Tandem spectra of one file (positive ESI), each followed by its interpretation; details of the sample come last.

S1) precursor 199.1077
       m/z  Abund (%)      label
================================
   55.0177          5   C3H3O+
   55.0540          4    C4H7+
   61.0282         16  C2H5O2+
   70.0648         10   C4H8N+
   72.0805          7  C4H10N+
   74.0961         14  C4H12N+
   80.0492          5   C5H6N+
  107.0600          5 C6H7N2+ loss of C3H8O3
  108.0680         11 C6H8N2+•
  109.0758         24 C6H9N2+ loss of C3H6O3
  118.0651          4 C8H8N+ loss of CH7NO3
  121.0759        100 C7H9N2+ loss of C2H6O3
  125.0707         27 C6H9N2O+ loss of C3H6O2
  133.0760         23 C8H9N2+ loss of CH6O3
  135.0916         75 C8H11N2+ loss of CH2O2 + H2O
  137.0709         14 C7H9N2O+ loss of C2H6O2
  145.0760         12 C9H9N2+ loss of 3 H2O
  151.0864          6 C8H11N2O+ loss of CH4O2
  163.0866         50 C9H11N2O+ loss of 2 H2O
  181.0974         18 C9H13N2O2+ loss of H2O
  199.1080          8 precursor
Result: Likely formula C9H14N2O3 ([M+H]+, ion C9H15N2O3+). Likely class: Diazines. tR 1.6 min.
Candidates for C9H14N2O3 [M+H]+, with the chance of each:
4-(6-methylpyrazin-2-yl)butane-1,2,3-triol, Cc1cncc(CC(O)C(O)CO)n1 0.16
2-Methyl-3-(2',3',4'-trihydroxybutyl)pyrazine, Cc1nccnc1CC(O)C(O)CO 0.13
not listed 0.71

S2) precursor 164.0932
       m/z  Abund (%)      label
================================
   55.0289          1
   55.9342          1
   57.0445          1
   67.0288          1
   69.0444          1
   71.0601         10 C3H7N2+ loss of C4H3N3
   72.9368          1
   81.0445          1
   82.0397          1
   90.9474          1
   91.0541          1
   93.0445          1
   94.0397          6 C4H4N3+ loss of C3H6N2
   96.0554          2 C4H6N3+ loss of C3H4N2
  108.0429          1
  108.0554          2
  110.0710          1
  119.0352          1
  120.0430          8 C5H4N4+•
  120.0554          1
  121.0507         14 C5H5N4+ loss of C2H5N
  122.0587          4 C5H6N4+•
  123.0664          7 C5H7N4+ loss of C2H3N
  135.0667          1
  137.0822          1
  149.0697          6 C6H7N5+•
  162.0776          3
  164.0931        100 precursor
Result: 6-dimethylaminopurine, C7H9N5, [M+H]+, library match (level 2). SMILES c1nc(N(C)C)c2[nH]cnc2n1 Isomers are not excluded. Class: Imidazopyrimidines. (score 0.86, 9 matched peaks). tR 1.4 min.

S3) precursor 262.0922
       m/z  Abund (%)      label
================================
   55.0176         11   C3H3O+
   70.0648          7   C4H8N+
   73.0281          6  C3H5O2+
   98.0598        100  C5H8NO+
  101.0230         19  C4H5O3+
  116.0704         24 C5H10NO2+
  138.0549         20 C7H8NO2+
  144.0654         59 C6H10NO3+
  152.0706          6 C8H10NO2+
  180.0657         10 C9H10NO3+ loss of CH6O4
Result: Ion formula C10H16NO7+; adduct and structure open. Likely class: Carboxylic acids and derivatives. tR 1.6 min.

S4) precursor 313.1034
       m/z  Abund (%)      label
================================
   68.0493          5   C4H6N+
   70.0647          5   C4H8N+
   74.0235          5 C2H4NO2+
   84.0442         27  C4H6NO+
   84.0807         10  C5H10N+
   94.0651          5   C6H8N+
  110.0599         14  C6H8NO+
  114.0550         11 C5H8NO2+
  120.0447          8  C7H6NO+
  126.0549          9 C6H8NO2+
  128.0709          4 C6H10NO2+
  137.0711         11 C7H9N2O+
  138.0550        100 C7H8NO2+
  156.0655          7 C7H10NO3+
  159.0761          4 C6H11N2O3+
  172.0604          5 C7H10NO4+
  183.0766         23 C8H11N2O3+
  183.1132          6 C9H15N2O2+
  184.0607         56 C8H10NO4+
  203.0817         17 C11H11N2O2+
  221.0926         18 C11H13N2O3+ loss of C2H4O4
  249.0874          5 C12H13N2O4+ loss of CH2O2 + H2O
  267.0981         37 C12H15N2O5+ loss of CH2O2
  313.1038         32 precursor
Result: Ion formula C13H17N2O7+; adduct and structure open. Likely class: Carboxylic acids and derivatives. tR 1.5 min.

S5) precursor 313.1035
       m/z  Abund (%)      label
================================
   74.0234          4 C2H4NO2+
   84.0441         27  C4H6NO+
   96.0442          4  C5H6NO+
  110.0598         13  C6H8NO+
  114.0548         10 C5H8NO2+
  126.0547          8 C6H8NO2+
  138.0549        100 C7H8NO2+
  156.0654          8 C7H10NO3+
  172.0605          5 C7H10NO4+
  184.0606         61 C8H10NO4+
  267.0982          7 C12H15N2O5+ loss of CH2O2
Result: Ion formula C13H17N2O7+; adduct and structure open. Likely class: Carboxylic acids and derivatives. tR 1.6 min.

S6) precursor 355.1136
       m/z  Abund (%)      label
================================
   84.0441          9  C4H6NO+
   84.0805          7  C5H10N+
   96.0442         19  C5H6NO+
  106.0651          4   C7H8N+
  125.0707          5 C6H9N2O+
  130.0499          8 C5H8NO3+
  134.0600        100  C8H8NO+
  135.0438          4  C8H7O2+
  137.0707          5 C7H9N2O+
  162.0550         71 C9H8NO2+
  180.0657         54 C9H10NO3+
  208.0609         21 C10H10NO4+
  225.0875         10 C10H13N2O4+
  226.1192          5
  309.1090          9 C14H17N2O6+ loss of CH2O2
Result: Tentative composition C15H19N2O8+. tR 1.6 min.

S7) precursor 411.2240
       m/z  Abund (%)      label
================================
   70.0651        100   C4H8N+
   74.0600          9  C3H8NO+
   98.0600          5  C5H8NO+
  116.0705         14 C5H10NO2+
  126.0549          5 C6H8NO2+
  155.0816          5 C7H11N2O2+
  171.1128         71 C8H15N2O2+
  199.1076         24 C9H15N2O3+
  213.1234         89 C10H17N2O3+
  296.1602          5 C14H22N3O4+
  310.1761         12 C15H24N3O4+
Result: Likely formula C19H30N4O6 ([M+H]+, ion C19H31N4O6+). Likely class: Polypeptides. tR 1.5 min.
Candidates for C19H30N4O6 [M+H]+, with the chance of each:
CC(O)C(N)C(=O)N1CCCC1C(=O)N1CCCC1C(=O)N1CCCC1C(=O)O (in silico) 0.22
not listed 0.78

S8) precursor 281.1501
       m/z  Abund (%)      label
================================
   60.0442         11  C2H6NO+
   67.0540         10    C5H7+
   69.0697          4    C5H9+
   84.0806        100  C5H10N+
   85.0647          9   C5H9O+
   86.0961         15  C5H12N+
  110.0599         57  C6H8NO+
  110.0962          5  C7H12N+
  120.0811          4  C8H10N+
  126.0913         10 C7H12NO+
  128.1065          5 C7H14NO+
  130.0862         26 C6H12NO2+
  154.0860          5 C8H12NO2+
  281.1505         28 precursor
Result: Likely formula C14H20N2O4 ([M+H]+, ion C14H21N2O4+). Likely class: Carboxylic acids and derivatives. tR 1.5 min.
Candidates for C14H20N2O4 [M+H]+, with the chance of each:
CC(=O)NC(CCCCNc1ccc(O)cc1)C(=O)O (in silico) 0.11
not listed 0.89

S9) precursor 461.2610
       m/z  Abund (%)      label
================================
   84.0806         57  C5H10N+
  126.0913        100 C7H12NO+
  189.1239         13 C8H17N2O3+
  213.1238         20 C10H17N2O3+
  231.1346         43 C10H19N2O4+
Result: Ion formula C20H37N4O8+; adduct and structure open. Likely class: Carboxylic acids and derivatives. tR 1.7 min.
Candidates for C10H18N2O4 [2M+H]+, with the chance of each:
N,N'-Diacetyl-lysine, CC(=O)NCCCCC(NC(C)=O)C(=O)O 0.30
not listed 0.70

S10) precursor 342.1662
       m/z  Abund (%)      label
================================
   70.0649          6   C4H8N+
   84.0442         12  C4H6NO+
   84.0806         83  C5H10N+
  126.0912        100 C7H12NO+
  130.0497          5 C5H8NO3+
  179.0818          6 C9H11N2O2+
  195.1128          6 C10H15N2O2+
  255.1341         15 C12H19N2O4+ loss of C3H5NO2
Result: Tentative composition C15H24N3O6+. tR 1.8 min.

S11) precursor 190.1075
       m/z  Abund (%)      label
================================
   57.0698         14    C4H9+
   60.0442          8  C2H6NO+
   67.0541         25    C5H7+
   84.0806         84  C5H10N+
   85.0646        100   C5H9O+
   85.0840         40
  102.0912         35 C5H12NO+ loss of C3H4O3
  127.0947          8
  144.1020         13 C7H14NO2+ loss of CH2O2
  148.0969          7 C6H14NO3+ loss of C2H2O
Result: Ion formula C8H16NO4+; adduct and structure open. tR 1.5 min.

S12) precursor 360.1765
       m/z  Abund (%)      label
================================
   84.0442          9  C4H6NO+
   84.0806         76  C5H10N+
  126.0913        100 C7H12NO+
  130.0499         25 C5H8NO3+
  189.1237         19 C8H17N2O3+
  255.1342         13 C12H19N2O4+
Result: Likely formula C15H25N3O7 ([M+H]+, ion C15H26N3O7+). Likely class: Carboxylic acids and derivatives. tR 1.6 min.
Candidates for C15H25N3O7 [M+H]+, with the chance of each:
CC(=O)NCCCCC(NC(=O)CCC(NC(C)=O)C(=O)O)C(=O)O (in silico) 0.16
CC(=O)NC(CCCCNC(=O)CCC(NC(C)=O)C(=O)O)C(=O)O (in silico) 0.03
not listed 0.81

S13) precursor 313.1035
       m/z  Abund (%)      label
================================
   74.0234          4 C2H4NO2+
   84.0441         29  C4H6NO+
   96.0441          4  C5H6NO+
  110.0599         14  C6H8NO+
  114.0548         10 C5H8NO2+
  126.0547          7 C6H8NO2+
  138.0549        100 C7H8NO2+
  156.0654          8 C7H10NO3+
  159.0764          8 C6H11N2O3+
  172.0605          6 C7H10NO4+
  183.1130          5 C9H15N2O2+
  184.0606         61 C8H10NO4+
  267.0981          8 C12H15N2O5+ loss of CH2O2
Result: Ion formula C13H17N2O7+; adduct and structure open. Likely class: Carboxylic acids and derivatives. tR 1.8 min.

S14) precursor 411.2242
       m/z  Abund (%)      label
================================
   70.0650        100   C4H8N+
   74.0599          8  C3H8NO+
  116.0704         15 C5H10NO2+
  126.0548          4 C6H8NO2+
  171.1129         64 C8H15N2O2+
  199.1076         23 C9H15N2O3+
  213.1235         83 C10H17N2O3+
  296.1614          4
  310.1771         11 C17H26O5+•
Result: Likely formula C19H30N4O6 ([M+H]+, ion C19H31N4O6+). Likely class: Polypeptides. tR 1.5 min.
Candidates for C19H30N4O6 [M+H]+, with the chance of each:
CC(O)C(N)C(=O)N1CCCC1C(=O)N1CCCC1C(=O)N1CCCC1C(=O)O (in silico) 0.22
not listed 0.78

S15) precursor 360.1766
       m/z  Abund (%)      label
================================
   84.0442         10  C4H6NO+
   84.0806         83  C5H10N+
  126.0912        100 C7H12NO+
  130.0499         31 C5H8NO3+
  189.1235         19 C8H17N2O3+
  255.1343         15 C12H19N2O4+
  300.1560          4 C13H22N3O5+ loss of C2H4O2
Result: Likely formula C15H25N3O7 ([M+H]+, ion C15H26N3O7+). Likely class: Carboxylic acids and derivatives. tR 1.6 min.
Candidates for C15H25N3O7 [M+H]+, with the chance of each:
CC(=O)NCCCCC(NC(=O)CCC(NC(C)=O)C(=O)O)C(=O)O (in silico) 0.16
CC(=O)NC(CCCCNC(=O)CCC(NC(C)=O)C(=O)O)C(=O)O (in silico) 0.03
not listed 0.81

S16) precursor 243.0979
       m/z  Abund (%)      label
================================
   55.0178         10   C3H3O+
   56.0494         15   C3H6N+
   70.0650         13   C4H8N+
   82.0649         30   C5H8N+
   84.0442        100  C4H6NO+
   84.0805         26  C5H10N+
   86.0961         16  C5H12N+
   95.0602         12  C5H7N2+
   96.0443          6  C5H6NO+
  109.0758          6  C6H9N2+
  110.0599         30  C6H8NO+
  121.0759         28  C7H9N2+
  125.0710         37 C6H9N2O+
  128.0706         31 C6H10NO2+
  130.0498         87 C5H8NO3+
  133.0757         12  C8H9N2+
  136.0631         13 C7H8N2O+•
  137.0708         20 C7H9N2O+
  147.0550         10 C8H7N2O+ loss of C2H8O4
  149.0709         27 C8H9N2O+ loss of C2H6O4
  156.0656         44 C7H10NO3+ loss of C3H5NO2
  161.0708         15 C9H9N2O+ loss of CH6O4
  165.0663         24 C8H9N2O2+ loss of C2H6O3
  172.0862          7
  177.0662         25 C9H9N2O2+ loss of CH6O3
  179.0825          7
  197.0921         72 C9H13N2O3+ loss of CH2O2
  243.0969         12 precursor
Result: Ion formula C10H15N2O5+; adduct and structure open. Likely class: Carboxylic acids and derivatives. tR 1.3 min.

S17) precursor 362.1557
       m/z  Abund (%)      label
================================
   84.0443         63  C4H6NO+
   84.0807         19  C5H10N+
   86.0963        100  C5H12N+
   88.0392          9 C3H6NO2+
  102.0548          7 C4H8NO2+
  104.0705         17 C4H10NO2+
  120.0658          4 C4H10NO3+
  123.0440          5  C7H7O2+
  126.0911          8 C7H12NO+
  128.0702          5 C6H10NO2+
  130.0500         29 C5H8NO3+
  134.0449          8 C4H8NO4+
  142.0866         16 C7H12NO2+
  148.0601          8 C5H10NO4+
  157.1339          6 C8H17N2O+
  168.0660          4 C8H10NO3+
  169.0978          6 C8H13N2O2+
  170.0814         25 C8H12NO3+
  183.1134         15 C9H15N2O2+
  186.0767          5 C8H12NO4+
  201.1239         18 C9H17N2O3+
  229.1189          4 C10H17N2O4+
  241.0824          8 C10H13N2O5+
  249.0719          9 C8H13N2O7+
  259.0921          6 C10H15N2O6+
Result: Likely formula C14H23N3O8 ([M+H]+, ion C14H24N3O8+). tR 1.4 min.

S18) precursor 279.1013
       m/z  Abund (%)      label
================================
   56.0495        100   C3H6N+
   61.0107         26   C2H5S+
   84.0444         94  C4H6NO+
   87.0263          7   C4H7S+
  102.0551         14 C4H8NO2+ (*CCC(N)C(=O)O)
  104.0529         68 C4H10NS+
  122.0602          8  C7H8NO+
  130.0501         20 C5H8NO3+ (*C(=O)CCC(N)C(=O)O)
  133.0320         94 C5H9O2S+ (*C(CCSC)C(=O)O)
  150.0586         50 C5H12NO2S+ (*NC(CCSC)C(=O)O)
  168.0659         13 C8H10NO3+
Result: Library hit: gamma-Glutamylmethionine; C10H18N2O5S; [M+H]+; CSCCC(NC(=O)CCC(N)C(=O)O)C(=O)O. (Carboxylic acids and derivatives). tR 1.7 min.

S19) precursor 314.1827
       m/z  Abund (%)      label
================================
   60.0442          9  C2H6NO+
   70.0649        100   C4H8N+
   72.0806          8  C4H10N+
   84.0442          6  C4H6NO+
   84.0804          7  C5H10N+
   95.0602         17  C5H7N2+
   97.0758          6  C5H9N2+
  112.0868         18 C5H10N3+
  114.1025         11 C5H12N3+
  115.0865         47 C5H11N2O+
  116.0705        100 C5H10NO2+
  130.0972          9 C5H12N3O+
  139.0868          9 C7H11N2O+
  140.0819          5 C6H10N3O+
  157.0971         32 C7H13N2O2+
  182.0924          4 C8H12N3O2+
  199.1191         47 C8H15N4O2+
  217.1299         28 C8H17N4O3+ loss of C5H7NO
  314.1832         13 precursor
Result: Likely formula C13H23N5O4 ([M+H]+, ion C13H24N5O4+). Likely class: Polypeptides. tR 1.4 min.
Candidates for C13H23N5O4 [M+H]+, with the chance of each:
CC(=O)NC(CCCNC(=N)N)C(=O)N1CCCC1C(=O)O (in silico) 0.21
not listed 0.79

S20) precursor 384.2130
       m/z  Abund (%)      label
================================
   81.0696         11    C6H9+
   84.0805          8  C5H10N+
   95.0852          6   C7H11+
  107.0603         15  C6H7N2+
  110.0710         21  C5H8N3+
  124.0868          9 C6H10N3+
  125.0598          4  C7H9O2+
  125.0708         20 C6H9N2O+
  127.0753         10 C7H11O2+
  136.0617          4
  162.0771          4
  166.0976        100 C8H12N3O+
  184.1083         17 C8H14N3O2+
  252.0733         25 C11H12N2O5+•
  292.1661          5 C15H22N3O3+ loss of C3H8O3
  366.2029         10 C18H28N3O5+ loss of H2O
  384.2144         26 precursor
Result: Likely formula C18H29N3O6 ([M+H]+, ion C18H30N3O6+). tR 1.5 min.

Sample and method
Species: Amycolatopsis japonicum
Acquired on: Orbitrap ID-X
Preparation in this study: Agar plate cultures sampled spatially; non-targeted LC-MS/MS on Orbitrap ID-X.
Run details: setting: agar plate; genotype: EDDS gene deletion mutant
Study: Spatial Metabolomics of Amycolatopsis japonicum and different soil strain interactions
Repository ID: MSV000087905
